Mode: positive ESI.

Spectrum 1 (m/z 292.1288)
(98.0968 52) <C6H12N+>;
(130.0655 64) <C9H8N+>;
(157.1336 257);
(214.0972 124) <C12H12N3O+>;
(228.1125 42);
(256.1080 674) <C14H14N3O2+>;
(274.1186 1000) <C14H16N3O3+>;
(292.1293 765) <C14H18N3O4+ precursor>
What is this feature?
Ion C14H18N3O4+; neutral C14H17N3O4, RDBE 8; structure open. Elutes at 5.5 min.

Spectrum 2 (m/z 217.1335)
(65.0424 129);
(70.0656 503) <C4H8N+>;
(72.0815 228) <C4H10N+>;
(73.1004 134) <C5H13+>;
(84.0814 158) <C5H10N+>;
(86.0969 491) <C5H12N+>;
(114.0918 159) <C6H12NO+>;
(151.1774 133);
(159.0554 874) <C9H7N2O+>;
(160.0982 144);
(168.1494 157);
(187.0867 1000) <C11H11N2O+>;
(205.9824 136)
What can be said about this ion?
Likely formula C13H16N2O ([M+H]+, ion C13H17N2O+). Elutes at 5.5 min.

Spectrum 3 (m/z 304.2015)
(70.0658 35) <C4H8N+>;
(72.0814 66) <C4H10N+>;
(84.0812 48) <C5H10N+>;
(86.0970 35) <C5H12N+>;
(98.0967 22) <C6H12N+>;
(99.0919 34) <C5H11N2+>;
(100.0760 405) <C5H10NO+>;
(114.0917 53) <C6H12NO+>;
(130.0658 21) <C9H8N+>;
(144.1020 40) <C7H14NO2+>;
(145.1052 37);
(169.1336 30) <C9H17N2O+>;
(187.1234 36) <C12H15N2+>;
(188.1063 22);
(191.1177 36) <C11H15N2O+>;
(198.1603 132) <C10H20N3O+>;
(205.1335 483) <C12H17N2O+>;
(286.1916 59) <C17H24N3O+>;
(287.1753 30) <C17H23N2O2+>;
(304.2019 1000) <C17H26N3O2+ precursor>
What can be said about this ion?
Likely formula C17H25N3O2 ([M+H]+, ion C17H26N3O2+). Elutes at 5.6 min.

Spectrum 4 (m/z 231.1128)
(68.0502 123) <C4H6N+>;
(72.0814 77) <C4H10N+>;
(84.0814 92) <C5H10N+>;
(84.9603 49);
(86.0970 217);
(90.0141 31);
(91.0547 49) <C7H7+>;
(101.0598 47) <C5H9O2+>;
(111.0918 75) <C6H11N2+>;
(114.0552 740) <C5H8NO2+>;
(118.0865 93);
(121.0648 34) <C8H9O+>;
(130.0654 44) <C9H8N+>;
(144.0807 65) <C10H10N+>;
(149.8568 37);
(168.0810 86) <C12H10N+>;
(187.1229 98) <C12H15N2+>;
(196.0768 40) <C13H10NO+>;
(213.1020 199) <C13H13N2O+>;
(214.0341 59);
(214.0864 300) <C13H12NO2+>;
(231.1126 1000) <C13H15N2O2+ precursor>
What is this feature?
Likely formula C13H14N2O2 ([M+H]+, ion C13H15N2O2+). Elutes at 5.8 min.

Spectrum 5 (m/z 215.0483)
(82.0292 82) <C4H4NO+>;
(100.0396 147) <C4H6NO2+>;
(121.0761 78) <C7H9N2+>;
(155.0273 597) <C6H7N2OS+>;
(183.0222 1000) <C7H7N2O2S+>;
(215.0485 119) <C8H11N2O3S+ precursor>
Best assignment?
Likely formula C8H10N2O3S ([M+H]+, ion C8H11N2O3S+). Elutes at 5.8 min.
Candidates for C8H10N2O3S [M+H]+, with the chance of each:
methyl 2-(2-methylsulfanyl-6-oxo-1H-pyrimidin-5-yl)acetate, COC(=O)Cc1cnc(SC)[nH]c1=O (0.10)
methyl 2-(4-methoxypyrimidin-2-yl)sulfanylacetate, COC(=O)CSc1nccc(OC)n1 (0.03)
something else (0.87)

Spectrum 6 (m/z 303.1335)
(84.0814 64) <C5H10N+>;
(86.0970 56) <C5H12N+>;
(92.0307 43);
(98.0967 188) <C6H12N+>;
(100.0760 169) <C5H10NO+>;
(112.1121 59) <C7H14N+>;
(144.1019 1000) <C7H14NO2+>;
(158.1175 110);
(195.0921 236) <C13H11N2+>;
(257.1856 190);
(285.1230 549) <C16H17N2O3+>;
(303.1340 234) <C16H19N2O4+ precursor>
Which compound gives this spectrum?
Likely formula C16H18N2O4 ([M+H]+, ion C16H19N2O4+). Elutes at 5.9 min.
Candidates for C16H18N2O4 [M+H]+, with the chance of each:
Aspergillspin B, OCC(O)C(O)CC(O)c1nccc2c1[nH]c1ccccc12 (0.53)
something else (0.47)

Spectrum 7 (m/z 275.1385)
(70.0657 90) <C4H8N+>;
(86.0971 42) <C5H12N+>;
(116.0709 76) <C5H10NO2+>;
(149.0712 44) <C8H9N2O+>;
(197.1074 174) <C13H13N2+>;
(201.1022 73) <C12H13N2O+>;
(239.1178 440) <C15H15N2O+>;
(243.1132 185) <C14H15N2O2+>;
(257.1281 1000) <C15H17N2O2+>;
(275.1382 501) <C15H19N2O3+ precursor>
What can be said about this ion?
The ion is C15H19N2O3+. Elutes at 5.9 min.

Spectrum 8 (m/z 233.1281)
(60.0451 55) <C2H6NO+>;
(62.0608 48) <C2H8NO+>;
(70.0660 56) <C4H8N+>;
(72.0813 109) <C4H10N+>;
(74.0604 67) <C3H8NO+>;
(84.0814 76) <C5H10N+>;
(86.0969 169) <C5H12N+>;
(88.0762 1000) <C4H10NO+>;
(100.0761 46) <C5H10NO+>;
(112.1124 49) <C7H14N+>;
(114.0919 66) <C6H12NO+>;
(156.0810 75) <C11H10N+>;
(171.1496 65);
(174.0911 99) <C11H12NO+>;
(187.0864 49) <C11H11N2O+>;
(215.1177 270) <C13H15N2O+>;
(233.1280 527) <C13H17N2O2+ precursor>
Annotation?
Tentative composition C13H17N2O2+. Elutes at 6.0 min.

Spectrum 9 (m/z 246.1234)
(60.0814 105) <C3H10N+>;
(85.0289 983) <C4H5O2+>;
(86.0970 431) <C5H12N+>;
(103.1233 645);
(129.1027 50);
(144.0445 1000) <C9H6NO+>;
(187.0863 149) <C11H11N2O+>;
(187.0983 99);
(204.1130 59) <C11H14N3O+>;
(228.1130 63) <C13H14N3O+>;
(229.1330 46);
(246.1246 122) <C13H16N3O2+ precursor>
Best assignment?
Likely formula C13H15N3O2 ([M+H]+, ion C13H16N3O2+). Elutes at 6.0 min.

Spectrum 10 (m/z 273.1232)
(84.0813 315) <C5H10N+>;
(86.0969 38) <C5H12N+>;
(100.0760 40) <C5H10NO+>;
(130.0652 17) <C9H8N+>;
(172.0758 126) <C11H10NO+>;
(182.0834 20);
(195.0916 42) <C13H11N2+>;
(201.0654 36) <C11H9N2O2+>;
(209.1078 17) <C14H13N2+>;
(225.1024 14) <C14H13N2O+>;
(237.1021 42) <C15H13N2O+>;
(255.1128 118) <C15H15N2O2+>;
(273.1234 1000) <C15H17N2O3+ precursor>
What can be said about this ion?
Tentative composition C15H17N2O3+. Elutes at 6.1 min.

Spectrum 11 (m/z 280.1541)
(60.0815 124) <C3H10N+ protonated trimethylamine>;
(85.0289 1000) <C4H5O2+ acylcarnitine marker>;
(91.0546 72) <C7H7+ benzyl/tropylium>;
(221.0809 103) <C12H13O4+ from *CC(CC(=O)O)OC(=O)Cc1ccccc1>;
(280.1541 248) <C15H22NO4+ precursor>
What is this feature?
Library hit: Phenylacetyl-carnitine; C15H22NO4; [M]+; C(C(=O)O)C(C[N+](C)(C)C)OC(=O)Cc1ccccc1. Elutes at 6.3 min.

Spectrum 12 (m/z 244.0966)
(97.0288 217) <C5H5O2+>;
(118.0654 112) <C8H8N+>;
(130.0653 502) <C9H8N+>;
(144.0444 66) <C9H6NO+>;
(146.0600 135) <C9H8NO+>;
(154.0651 223) <C11H8N+>;
(156.0808 692) <C11H10N+>;
(158.0601 428) <C10H8NO+>;
(168.0807 287) <C12H10N+>;
(170.0600 341) <C11H8NO+>;
(170.0964 388) <C12H12N+>;
(172.0757 283) <C11H10NO+>;
(180.0807 256) <C13H10N+>;
(182.0600 163) <C12H8NO+>;
(183.0680 124) <C12H9NO+•>;
(184.0757 1000) <C12H10NO+>;
(196.0757 252) <C13H10NO+>;
(198.0914 455) <C13H12NO+>;
(208.0758 627) <C14H10NO+>;
(214.0865 122) <C13H12NO2+>;
(226.0857 463);
(244.0962 751) <C14H14NO3+ precursor>
What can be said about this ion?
Best formula C14H13NO3 as [M+H]+; not identified further. Elutes at 6.5 min.

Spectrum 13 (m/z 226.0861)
(130.0652 124) <C9H8N+>;
(154.0650 88) <C11H8N+>;
(156.0809 146) <C11H10N+>;
(158.0602 66) <C10H8NO+>;
(167.0728 41);
(168.0808 99) <C12H10N+>;
(170.0603 68) <C11H8NO+>;
(170.0964 393) <C12H12N+>;
(180.0808 376) <C13H10N+>;
(182.0601 80) <C12H8NO+>;
(183.0676 84);
(184.0756 256) <C12H10NO+>;
(196.0758 55) <C13H10NO+>;
(198.0914 414) <C13H12NO+>;
(208.0758 1000) <C14H10NO+>;
(226.0860 936) <C14H12NO2+ precursor>
What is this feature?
The ion is C14H12NO2+. Likely class: Indoles and derivatives. May be an in-source fragment of scan 12. Elutes at 6.5 min.

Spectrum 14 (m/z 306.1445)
(86.0972 53) <C5H12N+>;
(214.0973 132) <C12H12N3O+>;
(256.1080 805) <C14H14N3O2+>;
(274.1190 49) <C14H16N3O3+>;
(288.1340 1000) <C15H18N3O3+>;
(306.1452 703) <C15H20N3O4+ precursor>
What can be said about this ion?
Tentative composition C15H20N3O4+. Elutes at 6.6 min.

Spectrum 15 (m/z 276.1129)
(62.0608 51);
(72.0814 14);
(84.0815 12);
(86.0970 21);
(106.0655 297) <C7H8N+>;
(158.0601 188) <C10H8NO+>;
(171.0553 209) <C10H7N2O+>;
(240.1957 31);
(276.1130 1000) <C17H14N3O+ precursor>
What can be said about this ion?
Tentative composition C17H14N3O+. Elutes at 6.9 min.

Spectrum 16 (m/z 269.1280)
(86.0967 42);
(134.0603 90) <C8H8NO+>;
(152.0707 1000) <C8H10NO2+>;
(209.1079 139) <C14H13N2+>;
(227.1391 61);
(251.1171 40);
(251.1740 75);
(269.1280 483) <C16H17N2O2+ precursor>
What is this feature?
Likely formula C16H16N2O2 ([M+H]+, ion C16H17N2O2+). Elutes at 7.0 min.

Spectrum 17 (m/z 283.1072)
(86.0969 18);
(167.0589 10);
(169.0766 9) <C11H9N2+>;
(185.0709 67) <C11H9N2O+>;
(211.0866 142) <C13H11N2O+>;
(213.0658 48) <C12H9N2O2+>;
(222.0784 16);
(223.0865 10) <C14H11N2O+>;
(234.1130 15);
(235.0863 52) <C15H11N2O+>;
(236.0942 16);
(237.1018 16) <C15H13N2O+>;
(239.0813 190) <C14H11N2O2+>;
(247.0864 126) <C16H11N2O+>;
(253.0969 9) <C15H13N2O2+>;
(265.0969 70) <C16H13N2O2+>;
(283.1076 1000) <C16H15N2O3+ precursor>
Identity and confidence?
Likely formula C16H14N2O3 ([M+H]+, ion C16H15N2O3+). Elutes at 7.1 min.

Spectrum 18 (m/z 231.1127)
(56.9656 70);
(84.9601 167);
(86.0969 332);
(93.0706 65) <C7H9+>;
(99.0740 62);
(111.0553 82) <C5H7N2O+>;
(114.0918 120);
(139.0499 293) <C6H7N2O2+>;
(140.0580 750) <C6H8N2O2+•>;
(144.0807 739) <C10H10N+>;
(171.0555 237) <C10H7N2O+>;
(172.0758 156) <C11H10NO+>;
(185.1075 117) <C12H13N2+>;
(186.0923 96) <C12H12NO+>;
(189.1024 109) <C11H13N2O+>;
(192.9108 81);
(203.0594 78);
(203.1178 747) <C12H15N2O+>;
(209.8296 66);
(213.1026 164) <C13H13N2O+>;
(217.0972 589) <C12H13N2O2+>;
(231.1130 1000) <C13H15N2O2+ precursor>
Which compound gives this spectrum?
The ion is C13H15N2O2+. Elutes at 7.1 min.

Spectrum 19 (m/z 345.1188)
(86.0971 57);
(100.0760 279) <C5H10NO+>;
(103.0395 45) <C4H7O3+>;
(171.0912 60) <C11H11N2+>;
(214.0979 71) <C12H12N3O+>;
(216.0767 84) <C11H10N3O2+>;
(229.1337 127) <C14H17N2O+>;
(243.0873 127) <C12H11N4O2+>;
(244.1087 50) <C13H14N3O2+>;
(260.1189 76);
(285.0982 729) <C14H13N4O3+>;
(288.0979 450) <C14H14N3O4+>;
(313.0930 1000) <C15H13N4O4+>;
(345.1198 132) <C16H17N4O5+ precursor>
What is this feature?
Likely formula C16H16N4O5 ([M+H]+, ion C16H17N4O5+). Likely class: Pteridines and derivatives. Elutes at 7.2 min.

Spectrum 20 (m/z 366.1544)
(55.0550 78) <C4H7+>;
(83.0497 128) <C5H7O+>;
(100.0397 58) <C4H6NO2+>;
(101.0237 169) <C4H5O3+>;
(113.0600 152) <C6H9O2+>;
(119.0494 62) <C8H7O+>;
(136.0758 1000) <C8H10NO+>;
(190.1226 79) <C12H16NO+>;
(200.0708 111) <C12H10NO2+>;
(218.0813 704) <C12H12NO3+>;
(236.0915 257) <C12H14NO4+>
What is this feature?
The ion is C18H24NO7+. Elutes at 7.3 min.

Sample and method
Organism or sample type: Caenorhabditis elegans
MS platform: Q Exactive HF
Preparation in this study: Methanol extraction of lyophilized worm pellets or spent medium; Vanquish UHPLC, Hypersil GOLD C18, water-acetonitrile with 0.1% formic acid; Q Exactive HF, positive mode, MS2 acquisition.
Method: MS2 acquisition: inc1
Material: spent medium (exo-metabolome)
Genotype: wild type (N2)
Title: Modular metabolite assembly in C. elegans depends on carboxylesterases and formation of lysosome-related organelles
